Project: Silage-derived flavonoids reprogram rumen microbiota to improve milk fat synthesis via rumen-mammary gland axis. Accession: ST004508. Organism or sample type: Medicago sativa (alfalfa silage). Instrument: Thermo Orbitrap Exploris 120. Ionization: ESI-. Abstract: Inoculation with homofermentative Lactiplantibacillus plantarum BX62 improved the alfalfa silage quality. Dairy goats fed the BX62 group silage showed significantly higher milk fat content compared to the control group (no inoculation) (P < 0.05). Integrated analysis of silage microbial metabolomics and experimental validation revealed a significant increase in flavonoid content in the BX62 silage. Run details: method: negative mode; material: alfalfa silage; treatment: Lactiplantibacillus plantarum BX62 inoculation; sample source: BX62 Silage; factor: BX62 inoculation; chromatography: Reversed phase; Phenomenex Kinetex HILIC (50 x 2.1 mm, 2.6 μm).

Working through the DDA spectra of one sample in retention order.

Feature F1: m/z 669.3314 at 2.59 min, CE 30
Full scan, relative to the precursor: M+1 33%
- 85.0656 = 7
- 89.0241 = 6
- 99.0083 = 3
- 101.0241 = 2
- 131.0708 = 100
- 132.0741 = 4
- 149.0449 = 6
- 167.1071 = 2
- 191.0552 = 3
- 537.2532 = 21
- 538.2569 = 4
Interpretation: Tentative composition C30H53O16-. Class: Peptidomimetics.
Fragment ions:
  85.0656: C5H9O-
  89.0241: C3H5O3-
  131.0708: C6H11O3-
  149.0449: C5H9O5-
  537.2532: C24H41O13-

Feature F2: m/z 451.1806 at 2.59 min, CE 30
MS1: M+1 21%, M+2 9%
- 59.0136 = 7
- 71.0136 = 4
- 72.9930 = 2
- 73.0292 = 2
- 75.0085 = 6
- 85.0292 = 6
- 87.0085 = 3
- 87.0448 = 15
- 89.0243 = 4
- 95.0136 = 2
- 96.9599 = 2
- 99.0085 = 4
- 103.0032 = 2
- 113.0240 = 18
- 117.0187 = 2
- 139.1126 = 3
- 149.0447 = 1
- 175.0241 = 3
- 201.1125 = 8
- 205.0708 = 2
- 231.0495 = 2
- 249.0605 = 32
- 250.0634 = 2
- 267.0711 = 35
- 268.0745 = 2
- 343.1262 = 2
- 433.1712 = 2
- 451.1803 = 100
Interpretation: Composition C19H31O12-; not identified further.
Fragment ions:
  59.0136: C2H3O2-
  71.0136: C3H3O2-
  72.9930: C2HO3-
  73.0292: C3H5O2-
  75.0085: C2H3O3-
  85.0292: C4H5O2-
  87.0085: C3H3O3-
  87.0448: C4H7O2-
  89.0243: C3H5O3-
  95.0136: C5H3O2-
  99.0085: C4H3O3-
  103.0032: C3H3O4-
  113.0240: C5H5O3-
  117.0187: C4H5O4-
  139.1126: C9H15O-
  149.0447: C5H9O5-
  175.0241: C6H7O6-
  201.1125: C10H17O4-
  205.0708: C8H13O6-
  231.0495: C9H11O7-
  249.0605: C9H13O8-
  267.0711: C9H15O9-
  451.1803: precursor

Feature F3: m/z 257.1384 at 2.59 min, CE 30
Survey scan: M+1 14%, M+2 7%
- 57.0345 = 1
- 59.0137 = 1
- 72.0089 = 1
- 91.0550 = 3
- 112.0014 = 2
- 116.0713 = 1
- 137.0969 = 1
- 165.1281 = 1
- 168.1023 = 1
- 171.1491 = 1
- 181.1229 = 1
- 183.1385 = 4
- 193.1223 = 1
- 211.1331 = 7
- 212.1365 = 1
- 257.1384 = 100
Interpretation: Composition C13H21O5-; not identified further.
Fragment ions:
  57.0345: C3H5O-
  59.0137: C2H3O2-
  91.0550: C7H7-
  137.0969: C9H13O-
  165.1281: C11H17O-
  181.1229: C11H17O2-
  183.1385: C11H19O2-
  193.1223: C12H17O2-
  211.1331: C12H19O3-
  257.1384: precursor

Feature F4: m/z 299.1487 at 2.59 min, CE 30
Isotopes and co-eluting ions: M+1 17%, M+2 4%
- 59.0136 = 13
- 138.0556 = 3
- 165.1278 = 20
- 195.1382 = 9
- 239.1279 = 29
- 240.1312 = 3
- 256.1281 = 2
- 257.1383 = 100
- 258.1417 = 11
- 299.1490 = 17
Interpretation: Composition C15H23O6-; not identified further.
Fragment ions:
  59.0136: C2H3O2-
  165.1278: C11H17O-
  195.1382: C12H19O2-
  239.1279: C13H19O4-
  257.1383: C13H21O5-
  299.1490: precursor

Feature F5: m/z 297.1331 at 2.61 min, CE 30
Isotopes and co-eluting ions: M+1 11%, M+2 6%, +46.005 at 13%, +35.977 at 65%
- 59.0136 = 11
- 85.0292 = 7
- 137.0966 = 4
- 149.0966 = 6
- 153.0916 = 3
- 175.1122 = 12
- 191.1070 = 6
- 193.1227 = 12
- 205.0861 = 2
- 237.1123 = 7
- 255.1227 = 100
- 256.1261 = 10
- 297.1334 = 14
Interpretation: Likely formula C15H22O6 ([M-H]-, ion C15H21O6-).
Fragment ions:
  59.0136: C2H3O2-
  85.0292: C4H5O2-
  149.0966: C10H13O-
  175.1122: C12H15O-
  191.1070: C12H15O2-
  193.1227: C12H17O2-
  237.1123: C13H17O4-
  255.1227: C13H19O5-
  297.1334: precursor

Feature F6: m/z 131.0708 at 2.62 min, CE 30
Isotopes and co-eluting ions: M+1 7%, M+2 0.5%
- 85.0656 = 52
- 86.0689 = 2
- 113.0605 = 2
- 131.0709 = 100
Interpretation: Composition C6H11O3-; not identified further.
Fragment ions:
  85.0656: C5H9O-
  131.0709: precursor

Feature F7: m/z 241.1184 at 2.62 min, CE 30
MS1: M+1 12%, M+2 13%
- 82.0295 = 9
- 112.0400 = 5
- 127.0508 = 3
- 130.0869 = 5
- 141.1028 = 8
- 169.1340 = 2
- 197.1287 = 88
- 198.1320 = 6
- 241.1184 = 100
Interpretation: Likely formula C11H18N2O4 ([M-H]-, ion C11H17N2O4-).
Fragment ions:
  82.0295: C4H4NO-
  112.0400: C5H6NO2-
  130.0869: C6H12NO2-
  141.1028: C7H13N2O-
  197.1287: C10H17N2O2-
  241.1184: precursor
Structure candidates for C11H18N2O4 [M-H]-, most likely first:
  Pyroglutamylleucine, CC(C)CC(NC(=O)C1CCC(=O)N1)C(=O)O, p=0.41
  PyroglutamylIsoleucine, CCC(C)C(NC(=O)C1CCC(=O)N1)C(=O)O, p=0.28
  2-[(5-oxopyrrolidine-2-carbonyl)amino]hexanoic acid, CCCCC(NC(=O)C1CCC(=O)N1)C(=O)O, p=0.05
  other, p=0.26

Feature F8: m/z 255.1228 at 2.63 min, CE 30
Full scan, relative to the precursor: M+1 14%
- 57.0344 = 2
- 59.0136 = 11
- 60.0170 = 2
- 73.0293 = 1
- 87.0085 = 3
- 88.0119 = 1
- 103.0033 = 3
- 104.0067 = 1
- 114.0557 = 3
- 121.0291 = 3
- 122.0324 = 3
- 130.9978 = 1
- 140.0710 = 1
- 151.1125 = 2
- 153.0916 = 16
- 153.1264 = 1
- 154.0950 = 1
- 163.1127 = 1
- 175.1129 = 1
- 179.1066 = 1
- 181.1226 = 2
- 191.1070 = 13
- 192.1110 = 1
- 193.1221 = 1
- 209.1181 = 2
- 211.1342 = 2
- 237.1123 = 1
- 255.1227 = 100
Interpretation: Composition C13H19O5-; not identified further.
Fragment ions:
  57.0344: C3H5O-
  59.0136: C2H3O2-
  73.0293: C3H5O2-
  87.0085: C3H3O3-
  103.0033: C3H3O4-
  121.0291: C7H5O2-
  130.9978: C4H3O5-
  151.1125: C10H15O-
  153.0916: C9H13O2-
  163.1127: C11H15O-
  175.1129: C12H15O-
  179.1066: C11H15O2-
  181.1226: C11H17O2-
  191.1070: C12H15O2-
  193.1221: C12H17O2-
  209.1181: C12H17O3-
  237.1123: C13H17O4-
  255.1227: precursor

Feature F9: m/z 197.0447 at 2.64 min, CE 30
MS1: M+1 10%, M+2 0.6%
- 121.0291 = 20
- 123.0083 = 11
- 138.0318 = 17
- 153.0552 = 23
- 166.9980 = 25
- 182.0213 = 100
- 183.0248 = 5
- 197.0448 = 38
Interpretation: Syringic acid, C9H10O5, [M-H]-, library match (level 2). SMILES COc1cc(C(=O)O)cc(OC)c1O.
Fragment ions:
  121.0291: C7H5O2-
  138.0318: C7H6O3-•
  153.0552: C8H9O3-
  182.0213: C8H6O5-•
  197.0448: precursor

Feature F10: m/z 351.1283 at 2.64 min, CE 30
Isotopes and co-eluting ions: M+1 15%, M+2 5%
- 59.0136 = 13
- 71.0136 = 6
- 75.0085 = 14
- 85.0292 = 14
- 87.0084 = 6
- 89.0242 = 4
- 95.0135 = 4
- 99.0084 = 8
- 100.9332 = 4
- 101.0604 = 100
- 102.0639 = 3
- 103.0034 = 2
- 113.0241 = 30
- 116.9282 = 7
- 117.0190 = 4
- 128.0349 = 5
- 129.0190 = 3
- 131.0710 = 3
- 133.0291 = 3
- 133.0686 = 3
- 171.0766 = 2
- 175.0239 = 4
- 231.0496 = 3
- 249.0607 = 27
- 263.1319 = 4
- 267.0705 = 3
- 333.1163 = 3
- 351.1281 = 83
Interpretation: Composition C14H23O10-; not identified further.
Fragment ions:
  59.0136: C2H3O2-
  71.0136: C3H3O2-
  75.0085: C2H3O3-
  85.0292: C4H5O2-
  87.0084: C3H3O3-
  99.0084: C4H3O3-
  101.0604: C5H9O2-
  113.0241: C5H5O3-
  117.0190: C4H5O4-
  249.0607: C9H13O8-
  351.1281: precursor

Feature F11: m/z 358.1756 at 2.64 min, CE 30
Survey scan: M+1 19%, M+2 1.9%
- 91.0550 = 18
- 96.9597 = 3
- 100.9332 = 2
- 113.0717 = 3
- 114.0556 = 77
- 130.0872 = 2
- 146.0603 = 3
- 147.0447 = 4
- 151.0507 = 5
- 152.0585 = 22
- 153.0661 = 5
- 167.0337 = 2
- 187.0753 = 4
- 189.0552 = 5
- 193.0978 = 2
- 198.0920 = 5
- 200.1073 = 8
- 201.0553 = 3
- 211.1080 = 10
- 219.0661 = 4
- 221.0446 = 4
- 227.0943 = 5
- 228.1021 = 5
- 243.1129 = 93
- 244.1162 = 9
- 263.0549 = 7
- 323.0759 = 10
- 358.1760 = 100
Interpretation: Composition C19H24N3O4-; not identified further.
Fragment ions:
  91.0550: C7H7-
  114.0556: C5H8NO2-
  151.0507: C7H7N2O2-
  152.0585: C7H8N2O2-•
  153.0661: C7H9N2O2-
  187.0753: C12H11O2-
  189.0552: C11H9O3-
  198.0920: C13H12NO-
  200.1073: C13H14NO-
  211.1080: C10H15N2O3-
  228.1021: C14H14NO2-
  243.1129: C14H15N2O2-
  358.1760: precursor

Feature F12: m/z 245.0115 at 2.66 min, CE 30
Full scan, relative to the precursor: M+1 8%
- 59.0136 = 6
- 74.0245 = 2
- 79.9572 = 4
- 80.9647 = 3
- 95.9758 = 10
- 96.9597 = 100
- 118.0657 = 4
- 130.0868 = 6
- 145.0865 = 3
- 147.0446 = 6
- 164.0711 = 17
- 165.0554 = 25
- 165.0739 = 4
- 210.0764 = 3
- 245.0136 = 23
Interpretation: Likely formula C9H10O6S ([M-H]-, ion C9H9O6S-).
Fragment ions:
  59.0136: C2H3O2-
  96.9597: HO4S-
  147.0446: C9H7O2-
  165.0554: C9H9O3-
  245.0136: precursor

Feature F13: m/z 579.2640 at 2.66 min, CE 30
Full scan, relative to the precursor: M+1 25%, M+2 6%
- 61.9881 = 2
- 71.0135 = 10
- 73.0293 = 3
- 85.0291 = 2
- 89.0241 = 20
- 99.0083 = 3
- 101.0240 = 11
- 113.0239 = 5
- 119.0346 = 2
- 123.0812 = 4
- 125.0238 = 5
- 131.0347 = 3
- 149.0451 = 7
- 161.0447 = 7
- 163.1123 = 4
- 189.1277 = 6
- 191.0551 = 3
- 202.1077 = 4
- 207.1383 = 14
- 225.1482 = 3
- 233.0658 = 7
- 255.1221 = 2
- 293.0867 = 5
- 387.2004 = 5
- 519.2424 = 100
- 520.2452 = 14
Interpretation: Likely formula C24H40O12 ([M+CH3COO]-, ion C26H43O14-).
Fragment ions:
  71.0135: C3H3O2-
  89.0241: C3H5O3-
  101.0240: C4H5O3-
  113.0239: C5H5O3-
  123.0812: C8H11O-
  125.0238: C6H5O3-
  149.0451: C5H9O5-
  161.0447: C6H9O5-
  189.1277: C13H17O-
  207.1383: C13H19O2-
  233.0658: C9H13O7-
  293.0867: C11H17O9-
  387.2004: C19H31O8-
  519.2424: C24H39O12-

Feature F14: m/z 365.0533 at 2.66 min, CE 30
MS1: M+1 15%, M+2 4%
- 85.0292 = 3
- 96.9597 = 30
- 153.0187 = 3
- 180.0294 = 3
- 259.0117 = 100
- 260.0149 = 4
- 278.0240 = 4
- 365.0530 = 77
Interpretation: Likely formula C13H18O10S ([M-H]-, ion C13H17O10S-).
Fragment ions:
  96.9597: HO4S-
  259.0117: C6H11O9S-
  365.0530: precursor

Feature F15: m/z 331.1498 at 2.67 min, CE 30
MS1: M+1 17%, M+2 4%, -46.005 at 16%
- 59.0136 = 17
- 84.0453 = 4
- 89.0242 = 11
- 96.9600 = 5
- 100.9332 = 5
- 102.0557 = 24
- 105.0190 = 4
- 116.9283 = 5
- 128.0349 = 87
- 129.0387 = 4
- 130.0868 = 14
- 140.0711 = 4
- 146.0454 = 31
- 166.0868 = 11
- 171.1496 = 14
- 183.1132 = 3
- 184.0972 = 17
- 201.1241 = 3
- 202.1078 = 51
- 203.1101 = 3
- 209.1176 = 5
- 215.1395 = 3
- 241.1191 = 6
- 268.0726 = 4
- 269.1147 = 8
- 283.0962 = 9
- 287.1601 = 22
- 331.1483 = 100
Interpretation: Composition C14H23N2O7-; not identified further.
Fragment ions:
  59.0136: C2H3O2-
  84.0453: C4H6NO-
  89.0242: C3H5O3-
  102.0557: C4H8NO2-
  105.0190: C3H5O4-
  128.0349: C5H6NO3-
  130.0868: C6H12NO2-
  140.0711: C7H10NO2-
  146.0454: C5H8NO4-
  166.0868: C9H12NO2-
  171.1496: C9H19N2O-
  184.0972: C9H14NO3-
  202.1078: C9H16NO4-
  209.1176: C12H17O3-
  241.1191: C11H17N2O4-
  287.1601: C13H23N2O5-
  331.1483: precursor

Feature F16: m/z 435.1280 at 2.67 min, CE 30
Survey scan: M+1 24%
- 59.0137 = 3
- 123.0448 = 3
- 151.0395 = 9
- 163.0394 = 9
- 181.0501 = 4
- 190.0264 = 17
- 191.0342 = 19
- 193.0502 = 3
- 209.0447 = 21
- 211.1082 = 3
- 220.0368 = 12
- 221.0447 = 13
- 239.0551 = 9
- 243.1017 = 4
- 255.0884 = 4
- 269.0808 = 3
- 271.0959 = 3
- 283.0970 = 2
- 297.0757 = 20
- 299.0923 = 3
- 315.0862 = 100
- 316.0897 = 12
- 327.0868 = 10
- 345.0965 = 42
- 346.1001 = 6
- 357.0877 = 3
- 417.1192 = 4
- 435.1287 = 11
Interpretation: Coatlin A, C21H24O10, [M-H]-, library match (level 2). SMILES O=C(c1ccc(O)c(C2OC(CO)C(O)C(O)C2O)c1O)C(O)Cc1ccc(O)cc1 Alternative with the same formula: O=C(Cc1ccc(O)cc1)C(O)c1ccc(O)c(C2OC(CO)C(O)C(O)C2O)c1O.
Fragment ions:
  123.0448: C7H7O2-
  151.0395: C8H7O3-
  163.0394: C9H7O3-
  181.0501: C9H9O4-
  190.0264: C10H6O4-•
  191.0342: C10H7O4-
  193.0502: C10H9O4-
  209.0447: C10H9O5-
  220.0368: C11H8O5-•
  221.0447: C11H9O5-
  239.0551: C11H11O6-
  243.1017: C15H15O3-
  269.0808: C16H13O4-
  271.0959: C16H15O4-
  283.0970: C17H15O4-
  297.0757: C17H13O5-
  315.0862: C17H15O6-
  327.0868: C18H15O6-
  345.0965: C18H17O7-
  435.1287: precursor

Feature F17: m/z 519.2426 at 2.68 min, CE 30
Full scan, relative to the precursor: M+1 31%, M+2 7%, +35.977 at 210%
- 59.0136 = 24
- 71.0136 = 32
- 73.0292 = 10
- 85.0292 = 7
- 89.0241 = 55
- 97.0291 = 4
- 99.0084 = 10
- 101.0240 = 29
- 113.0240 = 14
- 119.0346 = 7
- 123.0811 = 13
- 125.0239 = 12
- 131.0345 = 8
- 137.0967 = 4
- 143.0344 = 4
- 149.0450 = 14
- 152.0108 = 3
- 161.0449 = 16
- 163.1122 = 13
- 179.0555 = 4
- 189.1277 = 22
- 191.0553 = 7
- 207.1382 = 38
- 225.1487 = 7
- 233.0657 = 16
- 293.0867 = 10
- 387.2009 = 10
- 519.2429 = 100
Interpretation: Composition C24H39O12-; not identified further.
Fragment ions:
  59.0136: C2H3O2-
  71.0136: C3H3O2-
  73.0292: C3H5O2-
  85.0292: C4H5O2-
  89.0241: C3H5O3-
  97.0291: C5H5O2-
  99.0084: C4H3O3-
  101.0240: C4H5O3-
  113.0240: C5H5O3-
  119.0346: C4H7O4-
  123.0811: C8H11O-
  125.0239: C6H5O3-
  131.0345: C5H7O4-
  137.0967: C9H13O-
  143.0344: C6H7O4-
  149.0450: C5H9O5-
  161.0449: C6H9O5-
  163.1122: C11H15O-
  179.0555: C6H11O6-
  189.1277: C13H17O-
  191.0553: C7H11O6-
  207.1382: C13H19O2-
  225.1487: C13H21O3-
  233.0657: C9H13O7-
  293.0867: C11H17O9-
  387.2009: C19H31O8-
  519.2429: precursor

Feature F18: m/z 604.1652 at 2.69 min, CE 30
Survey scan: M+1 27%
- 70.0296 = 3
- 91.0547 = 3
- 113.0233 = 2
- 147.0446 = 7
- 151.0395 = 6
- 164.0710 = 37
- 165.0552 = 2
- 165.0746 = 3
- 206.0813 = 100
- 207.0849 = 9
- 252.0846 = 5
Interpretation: Unknown.

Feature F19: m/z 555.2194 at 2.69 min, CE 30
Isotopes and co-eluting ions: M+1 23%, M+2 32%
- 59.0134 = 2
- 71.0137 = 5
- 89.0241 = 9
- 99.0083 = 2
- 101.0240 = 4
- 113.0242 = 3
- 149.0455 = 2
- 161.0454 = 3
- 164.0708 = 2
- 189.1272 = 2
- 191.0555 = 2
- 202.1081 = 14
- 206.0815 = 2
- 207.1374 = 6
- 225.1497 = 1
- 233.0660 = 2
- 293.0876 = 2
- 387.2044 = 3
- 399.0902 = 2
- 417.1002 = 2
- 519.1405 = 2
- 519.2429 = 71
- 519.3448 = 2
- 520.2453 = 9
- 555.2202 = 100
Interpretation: Likely formula C24H40O12 ([M+Cl]-, ion C24H40ClO12-). Another ion of the same compound would help confirm this.
Fragment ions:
  71.0137: C3H3O2-
  89.0241: C3H5O3-
  101.0240: C4H5O3-
  113.0242: C5H5O3-
  161.0454: C6H9O5-
  207.1374: C13H19O2-
  519.2429: C24H39O12-
  555.2202: precursor

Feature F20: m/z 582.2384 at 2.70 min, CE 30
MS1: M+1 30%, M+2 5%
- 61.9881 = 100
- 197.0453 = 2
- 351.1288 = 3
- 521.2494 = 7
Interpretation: Precursor ion composition C24H40NO15-; no structure assigned.

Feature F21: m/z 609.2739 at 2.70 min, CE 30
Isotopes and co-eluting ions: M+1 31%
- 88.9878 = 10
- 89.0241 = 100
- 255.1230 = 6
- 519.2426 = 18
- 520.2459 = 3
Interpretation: Composition C27H45O15-; not identified further.
Fragment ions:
  88.9878: C2HO4-
  89.0241: C3H5O3-
  255.1230: C13H19O5-
  519.2426: C24H39O12-

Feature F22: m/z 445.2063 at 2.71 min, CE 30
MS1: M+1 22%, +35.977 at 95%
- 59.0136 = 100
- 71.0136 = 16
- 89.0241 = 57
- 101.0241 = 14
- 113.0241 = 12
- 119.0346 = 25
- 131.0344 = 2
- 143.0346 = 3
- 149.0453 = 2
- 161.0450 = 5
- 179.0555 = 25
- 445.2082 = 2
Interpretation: Likely formula C21H34O10 ([M-H]-, ion C21H33O10-).
Fragment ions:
  59.0136: C2H3O2-
  71.0136: C3H3O2-
  89.0241: C3H5O3-
  101.0241: C4H5O3-
  113.0241: C5H5O3-
  119.0346: C4H7O4-
  161.0450: C6H9O5-
  179.0555: C6H11O6-
  445.2082: precursor
Structure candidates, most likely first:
  CC(C=CC1(O)C(C)(C)CC(OC2OC(CO)C(O)C(O)C2O)CC1(C)O)=CC(=O)O as [M-H]-, p=0.05
  CC(=O)C=CC=C1C(C)(C)CC(OC2OC(CO)C(O)C(O)C2O)CC1(C)O as [M+HCOO]-, p=0.04
  CC(=CCC(COC1OC(CO)C(O)C(O)C1O)C(C)C(=O)O)CC1CC(C)C(=O)O1 as [M-H]-, p=0.03
  other, p=0.88
